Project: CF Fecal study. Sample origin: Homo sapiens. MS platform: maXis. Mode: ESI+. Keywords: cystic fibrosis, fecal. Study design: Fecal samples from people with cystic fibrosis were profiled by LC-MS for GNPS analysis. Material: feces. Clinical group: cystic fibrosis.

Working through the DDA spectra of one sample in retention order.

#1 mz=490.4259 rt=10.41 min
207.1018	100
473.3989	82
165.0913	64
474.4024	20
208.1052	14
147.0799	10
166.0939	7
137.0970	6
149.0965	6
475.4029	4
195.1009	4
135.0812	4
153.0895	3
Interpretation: The ion is C31H56NO3+. Class: Prenol lipids. (p = 1.00).
Peaks:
- 137.0970 = C9H13O+
- 147.0799 = C10H11O+
- 149.0965 = C10H13O+
- 165.0913 = C10H13O2+
- 195.1009 = C11H15O3+
- 207.1018 = C12H15O3+
- 473.3989 = C31H53O3+

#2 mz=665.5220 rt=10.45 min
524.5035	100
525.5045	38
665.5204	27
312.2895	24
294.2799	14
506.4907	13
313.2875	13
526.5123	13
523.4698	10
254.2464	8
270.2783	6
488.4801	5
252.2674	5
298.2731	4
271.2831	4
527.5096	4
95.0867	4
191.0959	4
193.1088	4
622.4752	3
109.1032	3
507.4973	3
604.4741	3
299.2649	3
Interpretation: Likely formula C35H73N2O7P ([M+H]+, ion C35H74N2O7P+). Class: Organic phosphoric acids and derivatives. (p = 0.96).
Peaks:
- 252.2674 = C17H34N+
- 254.2464 = C16H32NO+
- 270.2783 = C17H36NO+
- 294.2799 = C19H36NO+
- 298.2731 = C18H36NO2+
- 312.2895 = C19H38NO2+
- 313.2875 = C23H37+
- 488.4801 = C33H62NO+
- 506.4907 = C33H64NO2+
- 523.4698 = C33H63O4+
- 524.5035 = C33H66NO3+
- 665.5204 = precursor

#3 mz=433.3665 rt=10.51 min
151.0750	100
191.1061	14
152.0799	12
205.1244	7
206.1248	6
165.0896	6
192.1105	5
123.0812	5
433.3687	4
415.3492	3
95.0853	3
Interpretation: Likely formula C28H48O3 ([M+H]+, ion C28H49O3+). Class: Prenol lipids. (p = 0.95).
Structure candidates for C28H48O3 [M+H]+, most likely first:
- 0.30 13'-Hydroxy-gamma-tocopherol, Cc1c(O)cc2c(c1C)OC(C)(CCCC(C)CCCC(C)CCCC(C)CO)CC2
- 0.04 Cc1cc(O)c(C)c2c1OC(C)(CCCC(C)CCCC(C)CCCC(C)CO)CC2 (in silico)
- 0.66 none of these
Peaks:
- 123.0812 = C8H11O+
- 151.0750 = C9H11O2+
- 191.1061 = C12H15O2+
- 433.3687 = precursor

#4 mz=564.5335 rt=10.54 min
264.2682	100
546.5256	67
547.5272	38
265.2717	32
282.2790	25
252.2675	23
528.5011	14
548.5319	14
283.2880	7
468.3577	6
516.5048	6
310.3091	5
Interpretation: Lipid: Cer 18:1;O2/18:1 (C36H69NO3, [M+H]+).
Peaks:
- 252.2675 = C17H34N+
- 264.2682 = C18H34N+
- 282.2790 = C18H36NO+
- 310.3091 = C20H40NO+
- 546.5256 = C36H68NO2+

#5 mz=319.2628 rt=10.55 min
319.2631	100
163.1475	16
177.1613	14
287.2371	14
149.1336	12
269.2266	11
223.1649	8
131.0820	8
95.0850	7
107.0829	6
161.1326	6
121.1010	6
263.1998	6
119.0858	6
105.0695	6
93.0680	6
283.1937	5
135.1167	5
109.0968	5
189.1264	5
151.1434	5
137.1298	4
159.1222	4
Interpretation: The ion is C21H35O2+. (p = 0.99).
Structure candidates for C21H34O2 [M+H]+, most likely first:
- 0.11 C=C1CCC2(C)C(C)CCCC2(C)C1CCC(C)=CC(=O)OC
- 0.03 C=C1CCC2C(C)(C)CCCC2(C)C1CCC=C(C)C(=O)OC
- 0.86 none of these
Peaks:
- 95.0850 = C7H11+
- 105.0695 = C8H9+
- 119.0858 = C9H11+
- 121.1010 = C9H13+
- 135.1167 = C10H15+
- 161.1326 = C12H17+
- 163.1475 = C12H19+
- 189.1264 = C13H17O+
- 263.1998 = C17H27O2+
- 269.2266 = C20H29+
- 287.2371 = C20H31O+
- 319.2631 = precursor

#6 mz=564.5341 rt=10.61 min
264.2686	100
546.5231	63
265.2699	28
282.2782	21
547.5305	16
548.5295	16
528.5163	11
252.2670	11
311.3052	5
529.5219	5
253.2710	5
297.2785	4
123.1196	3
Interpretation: Level 3: Cer 18:1;O2/18:1 | C36H69NO3 | [M+H]+. Double-bond positions are not determined.
Peaks:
- 252.2670 = C17H34N+
- 264.2686 = C18H34N+
- 282.2782 = C18H36NO+
- 528.5163 = C36H66NO+
- 546.5231 = C36H68NO2+

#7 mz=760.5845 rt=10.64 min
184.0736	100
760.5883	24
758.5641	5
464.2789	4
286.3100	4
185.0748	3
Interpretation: PC 34:1, C42H82NO8P, [M+H]+; phosphatidylcholine by its class-specific fragments. Only the total of carbons and double bonds is known.
Peaks:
- 184.0736 = C5H15NO4P+
- 464.2789 = C22H43NO7P+
- 760.5883 = precursor

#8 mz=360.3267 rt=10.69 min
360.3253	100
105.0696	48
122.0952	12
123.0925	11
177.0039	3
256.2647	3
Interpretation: The ion is C24H42NO+. (p = 1.00).
Peaks:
- 105.0696 = C8H9+
- 256.2647 = C16H34NO+
- 360.3253 = precursor

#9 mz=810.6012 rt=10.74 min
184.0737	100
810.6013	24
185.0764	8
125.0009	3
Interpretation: Level 3: PC 38:4 | C46H84NO8P | [M+H]+.
Peaks:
- 184.0737 = C5H15NO4P+
- 810.6013 = precursor

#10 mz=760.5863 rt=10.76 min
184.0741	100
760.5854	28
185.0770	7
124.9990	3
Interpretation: Likely formula C42H82NO8P ([M+H]+, ion C42H83NO8P+). Class: Glycerophospholipids. (p = 0.98).
Peaks:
- 184.0741 = C5H15NO4P+
- 760.5854 = precursor

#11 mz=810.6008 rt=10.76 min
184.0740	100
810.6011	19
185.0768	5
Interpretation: phosphatidylcholine; PC 38:4; C46H84NO8P; [M+H]+.
Peaks:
- 184.0740 = C5H15NO4P+
- 810.6011 = precursor

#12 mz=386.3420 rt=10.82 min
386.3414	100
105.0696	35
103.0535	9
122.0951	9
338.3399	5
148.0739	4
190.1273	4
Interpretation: The ion is C26H44NO+. (p = 1.00).
Peaks:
- 103.0535 = C8H7+
- 105.0696 = C8H9+
- 386.3414 = precursor

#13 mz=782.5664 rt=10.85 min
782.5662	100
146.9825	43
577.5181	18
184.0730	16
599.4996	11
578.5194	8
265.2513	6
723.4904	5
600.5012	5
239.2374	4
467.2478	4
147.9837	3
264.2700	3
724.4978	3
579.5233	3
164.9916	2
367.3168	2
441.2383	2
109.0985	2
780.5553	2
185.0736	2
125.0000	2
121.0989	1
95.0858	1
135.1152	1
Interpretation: Likely formula C42H82NO8P ([M+Na]+, ion C42H82NNaO8P+). Class: Glycerophospholipids. (p = 0.93).
Peaks:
- 146.9825 = C2H5NaO4P+
- 164.9916 = C2H7NaO5P+
- 239.2374 = C16H31O+
- 264.2700 = C18H34N+
- 367.3168 = C21H44NaO3+
- 441.2383 = C21H39NaO6P+
- 723.4904 = C39H73NaO8P+
- 782.5662 = precursor

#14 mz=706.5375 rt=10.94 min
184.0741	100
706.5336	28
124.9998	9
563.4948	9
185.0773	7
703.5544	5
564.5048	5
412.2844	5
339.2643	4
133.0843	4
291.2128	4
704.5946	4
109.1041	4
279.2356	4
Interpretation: Lipid: PC 30:0 (C38H76NO8P, [M+H]+).
Peaks:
- 124.9998 = C2H6O4P+
- 184.0741 = C5H15NO4P+
- 339.2643 = C17H40O4P+
- 412.2844 = C19H43NO6P+
- 706.5336 = precursor

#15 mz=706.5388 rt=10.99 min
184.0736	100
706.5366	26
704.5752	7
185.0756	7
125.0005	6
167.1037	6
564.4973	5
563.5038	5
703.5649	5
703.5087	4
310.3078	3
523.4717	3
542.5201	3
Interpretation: Lipid: PC 30:0 (C38H76NO8P, [M+H]+).
Peaks:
- 125.0005 = C2H6O4P+
- 184.0736 = C5H15NO4P+
- 563.5038 = C36H67O4+
- 564.4973 = C35H66NO4+
- 706.5366 = precursor

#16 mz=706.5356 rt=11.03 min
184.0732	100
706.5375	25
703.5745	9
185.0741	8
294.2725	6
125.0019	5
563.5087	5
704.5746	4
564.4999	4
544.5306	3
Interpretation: Lipid: PC 30:0 (C38H76NO8P, [M+H]+).
Peaks:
- 184.0732 = C5H15NO4P+
- 706.5375 = precursor

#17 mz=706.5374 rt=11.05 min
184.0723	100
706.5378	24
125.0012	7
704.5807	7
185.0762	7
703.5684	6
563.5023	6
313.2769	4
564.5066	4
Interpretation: phosphatidylcholine; PC 30:0; C38H76NO8P; [M+H]+.
Peaks:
- 184.0723 = C5H15NO4P+
- 563.5023 = C36H67O4+
- 706.5378 = precursor

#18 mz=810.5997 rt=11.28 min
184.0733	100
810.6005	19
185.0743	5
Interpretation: Lipid: PC 38:4 (C46H84NO8P, [M+H]+).
Peaks:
- 184.0733 = C5H15NO4P+
- 810.6005 = precursor
